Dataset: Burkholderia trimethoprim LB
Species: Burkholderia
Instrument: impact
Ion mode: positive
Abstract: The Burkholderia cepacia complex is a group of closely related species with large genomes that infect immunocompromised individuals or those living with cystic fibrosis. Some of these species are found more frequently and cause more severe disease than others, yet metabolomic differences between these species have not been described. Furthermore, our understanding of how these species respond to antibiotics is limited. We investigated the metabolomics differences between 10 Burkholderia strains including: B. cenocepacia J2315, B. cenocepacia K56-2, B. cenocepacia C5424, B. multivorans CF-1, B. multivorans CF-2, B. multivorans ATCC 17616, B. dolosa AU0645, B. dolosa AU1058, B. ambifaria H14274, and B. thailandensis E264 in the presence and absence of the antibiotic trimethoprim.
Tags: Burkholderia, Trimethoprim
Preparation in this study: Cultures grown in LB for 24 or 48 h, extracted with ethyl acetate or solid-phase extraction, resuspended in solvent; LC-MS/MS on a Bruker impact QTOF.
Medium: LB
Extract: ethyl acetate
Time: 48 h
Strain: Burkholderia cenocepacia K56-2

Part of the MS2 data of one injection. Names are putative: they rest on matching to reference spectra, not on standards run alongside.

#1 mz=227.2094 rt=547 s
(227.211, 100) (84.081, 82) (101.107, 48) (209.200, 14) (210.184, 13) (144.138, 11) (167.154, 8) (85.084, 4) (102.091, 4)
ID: C13H27N2O+; most likely C13H26N2O as [M+H]+. No structure assigned.
Candidates for C13H26N2O [M+H]+, with the chance of each: N-(pyrrolidin-2-ylmethyl)octanamide, CCCCCCCC(=O)NCC1CCCN1 13%; none of these 87%
Annotated peaks: 227.211 = C13H27N2O+ (precursor); 210.184 = C13H24NO+ (loss of NH3); 209.200 = C13H25N2+ (loss of H2O); 167.154 = C10H19N2+ (loss of C3H8O); 144.138 = C8H18NO+ (loss of C5H9N); 102.091 = C5H12NO+; 101.107 = C5H13N2+; 84.081 = C5H10N+

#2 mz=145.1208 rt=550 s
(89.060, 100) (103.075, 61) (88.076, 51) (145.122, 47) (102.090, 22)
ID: C8H17O2+; most likely C8H16O2 as [M+H]+. No structure assigned.
Candidates for C8H16O2 [M+H]+, with the chance of each: octanoate, CCCCCCCC(=O)O 44%; Methyl heptanoate, CCCCCCC(=O)OC 16%; 6-Methylheptanoic acid, CC(C)CCCCC(=O)O 5%; 2-Methylheptanoic acid, CCCCCC(C)C(=O)O 5%; 5-Methylheptanoic acid, CCC(C)CCCC(=O)O 4%; none of these 26%
Annotated peaks: 145.122 = C8H17O2+ (precursor); 103.075 = C5H11O2+ (loss of C3H6)

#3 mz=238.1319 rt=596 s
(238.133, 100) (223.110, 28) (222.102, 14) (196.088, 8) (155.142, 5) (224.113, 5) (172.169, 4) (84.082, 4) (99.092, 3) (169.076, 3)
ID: C15H16N3+; most likely C15H15N3 as [M+H]+. No structure assigned.
Annotated peaks: 238.133 = C15H16N3+ (precursor); 222.102 = C14H12N3+ (loss of CH4); 196.088 = C12H10N3+ (loss of C3H6); 169.076 = C11H9N2+ (loss of C4H7N); 99.092 = C5H11N2+; 84.082 = C5H10N+

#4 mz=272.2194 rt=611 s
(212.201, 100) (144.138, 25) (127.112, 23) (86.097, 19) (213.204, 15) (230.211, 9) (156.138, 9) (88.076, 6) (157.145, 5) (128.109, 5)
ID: C15H30NO3+; most likely C15H29NO3 as [M+H]+. No structure assigned. Likely class: Fatty Acyls.
Annotated peaks: 230.211 = C13H28NO2+ (loss of C2H2O); 212.201 = C13H26NO+ (loss of C2H4O2); 156.138 = C9H18NO+; 144.138 = C8H18NO+; 127.112 = C8H15O+; 88.076 = C4H10NO+; 86.097 = C5H12N+

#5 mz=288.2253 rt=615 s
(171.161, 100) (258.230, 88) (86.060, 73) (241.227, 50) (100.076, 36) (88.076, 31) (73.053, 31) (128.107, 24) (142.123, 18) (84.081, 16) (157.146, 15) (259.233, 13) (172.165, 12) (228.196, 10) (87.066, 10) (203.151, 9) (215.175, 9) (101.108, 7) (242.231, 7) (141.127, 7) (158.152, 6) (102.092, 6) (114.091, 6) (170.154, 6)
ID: C14H30N3O3+; most likely C14H29N3O3 as [M+H]+. No structure assigned.
Candidates for C14H29N3O3 [M+H]+, with the chance of each: CCCCCCCCC(=O)NCC(C(C)C)[N+]([O-])=NO (in silico) 19%; none of these 81%
Annotated peaks: 228.196 = C13H26NO2+ (loss of CH4N2O); 215.175 = C11H23N2O2+ (loss of C3H7NO); 170.154 = C10H20NO+; 158.152 = C9H20NO+; 142.123 = C8H16NO+; 141.127 = C9H17O+; 128.107 = C7H14NO+; 114.091 = C6H12NO+; 102.092 = C5H12NO+; 101.108 = C5H13N2+; 100.076 = C5H10NO+; 88.076 = C4H10NO+; 86.060 = C4H8NO+; 84.081 = C5H10N+

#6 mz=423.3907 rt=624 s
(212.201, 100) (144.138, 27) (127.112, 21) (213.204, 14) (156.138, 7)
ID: Ion formula C26H51N2O2+; adduct and structure open.
Annotated peaks: 212.201 = C13H26NO+; 156.138 = C9H18NO+; 144.138 = C8H18NO+; 127.112 = C8H15O+

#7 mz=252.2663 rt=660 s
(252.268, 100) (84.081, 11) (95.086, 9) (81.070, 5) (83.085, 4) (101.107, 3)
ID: Ion formula C17H34N+; adduct and structure open.
Annotated peaks: 252.268 = C17H34N+ (precursor); 95.086 = C7H11+; 84.081 = C5H10N+; 83.085 = C6H11+; 81.070 = C6H9+

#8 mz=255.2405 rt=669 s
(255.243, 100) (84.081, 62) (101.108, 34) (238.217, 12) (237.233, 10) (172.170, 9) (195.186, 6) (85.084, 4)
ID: Ion formula C15H31N2O+; adduct and structure open.
Annotated peaks: 255.243 = C15H31N2O+ (precursor); 238.217 = C15H28NO+ (loss of NH3); 237.233 = C15H29N2+ (loss of H2O); 195.186 = C12H23N2+ (loss of C3H8O); 172.170 = C10H22NO+ (loss of C5H9N); 101.108 = C5H13N2+; 84.081 = C5H10N+

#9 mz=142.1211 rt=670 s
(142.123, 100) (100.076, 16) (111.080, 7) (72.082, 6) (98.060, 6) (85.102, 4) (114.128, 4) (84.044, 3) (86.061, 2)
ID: C8H16NO+; most likely C8H15NO as [M+H]+. No structure assigned.
Annotated peaks: 142.123 = C8H16NO+ (precursor); 114.128 = C7H16N+ (loss of CO); 111.080 = C7H11O+ (loss of CH5N); 100.076 = C5H10NO+ (loss of C3H6); 98.060 = C5H8NO+ (loss of C3H8); 86.061 = C4H8NO+ (loss of C4H8); 85.102 = C6H13+ (loss of C2H3NO); 84.044 = C4H6NO+ (loss of C4H10); 72.082 = C4H10N+ (loss of C4H6O)

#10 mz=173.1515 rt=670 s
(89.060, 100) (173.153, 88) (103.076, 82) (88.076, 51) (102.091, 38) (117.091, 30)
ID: C10H21O2+; most likely C10H20O2 as [M+H]+. No structure assigned. Likely class: Fatty Acyls.
Candidates for C10H20O2 [M+H]+, with the chance of each: Methyl nonanoate, CCCCCCCCC(=O)OC 44%; Capric acid, CCCCCCCCCC(=O)O 17%; none of these 39%
Annotated peaks: 173.153 = C10H21O2+ (precursor); 117.091 = C6H13O2+ (loss of C4H8); 103.076 = C5H11O2+ (loss of C5H10)

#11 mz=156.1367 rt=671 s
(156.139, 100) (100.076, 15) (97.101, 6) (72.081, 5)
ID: C9H18NO+; most likely C9H17NO as [M+H]+. No structure assigned.
Annotated peaks: 156.139 = C9H18NO+ (precursor); 100.076 = C5H10NO+ (loss of C4H8); 97.101 = C7H13+ (loss of C2H5NO); 72.081 = C4H10N+ (loss of C5H8O)

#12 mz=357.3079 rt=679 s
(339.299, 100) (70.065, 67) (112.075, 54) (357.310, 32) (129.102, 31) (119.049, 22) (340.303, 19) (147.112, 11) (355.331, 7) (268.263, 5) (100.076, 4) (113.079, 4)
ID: C20H41N2O3+; most likely C20H40N2O3 as [M+H]+. No structure assigned.
Annotated peaks: 357.310 = C20H41N2O3+ (precursor); 339.299 = C20H39N2O2+ (loss of H2O); 268.263 = C17H34NO+ (loss of C3H7NO2); 147.112 = C6H15N2O2+; 129.102 = C6H13N2O+; 119.049 = C8H7O+; 112.075 = C6H10NO+; 100.076 = C5H10NO+; 70.065 = C4H8N+

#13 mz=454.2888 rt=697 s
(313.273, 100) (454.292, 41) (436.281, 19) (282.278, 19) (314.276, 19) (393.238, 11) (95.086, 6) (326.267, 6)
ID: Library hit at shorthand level: LPE 16:0 | C21H44NO7P | [M+H]+. Branching and the place of the chain on the backbone are not determined. Compound class: lysophosphatidylethanolamine.
Annotated peaks: 454.292 = C21H45NO7P+ (precursor); 436.281 = C21H43NO6P+ (loss of H2O); 393.238 = C19H38O6P+ (loss of C2H7NO); 313.273 = C19H37O3+; 282.278 = C18H36NO+

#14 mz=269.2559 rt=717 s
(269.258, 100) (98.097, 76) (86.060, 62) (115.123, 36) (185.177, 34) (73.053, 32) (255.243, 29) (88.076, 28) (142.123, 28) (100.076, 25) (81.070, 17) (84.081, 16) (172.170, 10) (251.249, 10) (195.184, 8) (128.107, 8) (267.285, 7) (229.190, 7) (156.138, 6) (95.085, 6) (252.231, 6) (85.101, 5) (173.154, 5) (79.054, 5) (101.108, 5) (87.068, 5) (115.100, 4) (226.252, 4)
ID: Ion formula C16H33N2O+; adduct and structure open.
Annotated peaks: 269.258 = C16H33N2O+ (precursor); 255.243 = C15H31N2O+ (loss of CH2); 252.231 = C16H30NO+ (loss of NH3); 251.249 = C16H31N2+ (loss of H2O); 226.252 = C15H32N+ (loss of HNCO); 195.184 = C12H23N2+ (loss of C4H10O); 172.170 = C10H22NO+ (loss of C6H11N); 156.138 = C9H18NO+; 142.123 = C8H16NO+; 128.107 = C7H14NO+; 115.123 = C6H15N2+; 101.108 = C5H13N2+; 100.076 = C5H10NO+; 98.097 = C6H12N+; 95.085 = C7H11+; 88.076 = C4H10NO+; 86.060 = C4H8NO+; 85.101 = C6H13+; 84.081 = C5H10N+; 81.070 = C6H9+; 79.054 = C6H7+

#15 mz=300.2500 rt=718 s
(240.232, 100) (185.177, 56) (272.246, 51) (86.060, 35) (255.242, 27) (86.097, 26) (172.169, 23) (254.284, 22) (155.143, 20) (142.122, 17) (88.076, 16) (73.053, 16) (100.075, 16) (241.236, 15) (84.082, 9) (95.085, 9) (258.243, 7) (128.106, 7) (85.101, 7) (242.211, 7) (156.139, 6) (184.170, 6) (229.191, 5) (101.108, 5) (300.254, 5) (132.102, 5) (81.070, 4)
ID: Ion formula C17H34NO3+; adduct and structure open.
Annotated peaks: 300.254 = C17H34NO3+ (precursor); 258.243 = C15H32NO2+ (loss of C2H2O); 242.211 = C14H28NO2+ (loss of C3H6O); 240.232 = C15H30NO+ (loss of C2H4O2); 184.170 = C11H22NO+; 172.169 = C10H22NO+; 156.139 = C9H18NO+; 155.143 = C10H19O+; 142.122 = C8H16NO+; 132.102 = C6H14NO2+; 128.106 = C7H14NO+; 100.075 = C5H10NO+; 95.085 = C7H11+; 88.076 = C4H10NO+; 86.097 = C5H12N+; 86.060 = C4H8NO+; 85.101 = C6H13+; 84.082 = C5H10N+; 81.070 = C6H9+

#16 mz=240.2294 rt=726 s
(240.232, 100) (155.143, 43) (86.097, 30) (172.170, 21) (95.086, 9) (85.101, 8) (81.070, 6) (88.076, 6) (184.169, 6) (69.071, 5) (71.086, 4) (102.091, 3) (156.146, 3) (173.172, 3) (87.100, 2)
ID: Ion formula C15H30NO+; adduct and structure open. Likely class: Fatty Acyls.
Candidates for C15H31NO2 [M+H-H2O]+, with the chance of each: N-(4-hydroxypentyl)decanamide, CCCCCCCCCC(=O)NCCCC(C)O 14%; N-(3-hydroxypentyl)decanamide, CCCCCCCCCC(=O)NCCC(O)CC 3%; none of these 83%
Annotated peaks: 240.232 = C15H30NO+ (precursor); 184.169 = C11H22NO+ (loss of C4H8); 172.170 = C10H22NO+ (loss of C5H8); 155.143 = C10H19O+ (loss of C5H11N); 102.091 = C5H12NO+; 95.086 = C7H11+; 88.076 = C4H10NO+; 86.097 = C5H12N+; 85.101 = C6H13+; 81.070 = C6H9+; 71.086 = C5H11+; 69.071 = C5H9+

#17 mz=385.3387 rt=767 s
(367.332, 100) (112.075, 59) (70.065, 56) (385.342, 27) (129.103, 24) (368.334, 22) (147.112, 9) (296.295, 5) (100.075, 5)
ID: C22H45N2O3+; most likely C22H44N2O3 as [M+H]+. No structure assigned. Likely class: Carboxylic acids and derivatives.
Annotated peaks: 385.342 = C22H45N2O3+ (precursor); 367.332 = C22H43N2O2+ (loss of H2O); 296.295 = C19H38NO+ (loss of C3H7NO2); 147.112 = C6H15N2O2+; 129.103 = C6H13N2O+; 112.075 = C6H10NO+; 100.075 = C5H10NO+; 70.065 = C4H8N+

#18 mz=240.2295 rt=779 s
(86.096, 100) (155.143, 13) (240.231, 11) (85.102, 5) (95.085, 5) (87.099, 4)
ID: Ion formula C15H30NO+; adduct and structure open. Likely class: Fatty Acyls.
Candidates for C15H31NO2 [M+H-H2O]+, with the chance of each: N-(4-hydroxypentyl)decanamide, CCCCCCCCCC(=O)NCCCC(C)O 14%; N-(3-hydroxypentyl)decanamide, CCCCCCCCCC(=O)NCCC(O)CC 3%; none of these 83%
Annotated peaks: 240.231 = C15H30NO+ (precursor); 155.143 = C10H19O+ (loss of C5H11N); 95.085 = C7H11+; 86.096 = C5H12N+; 85.102 = C6H13+
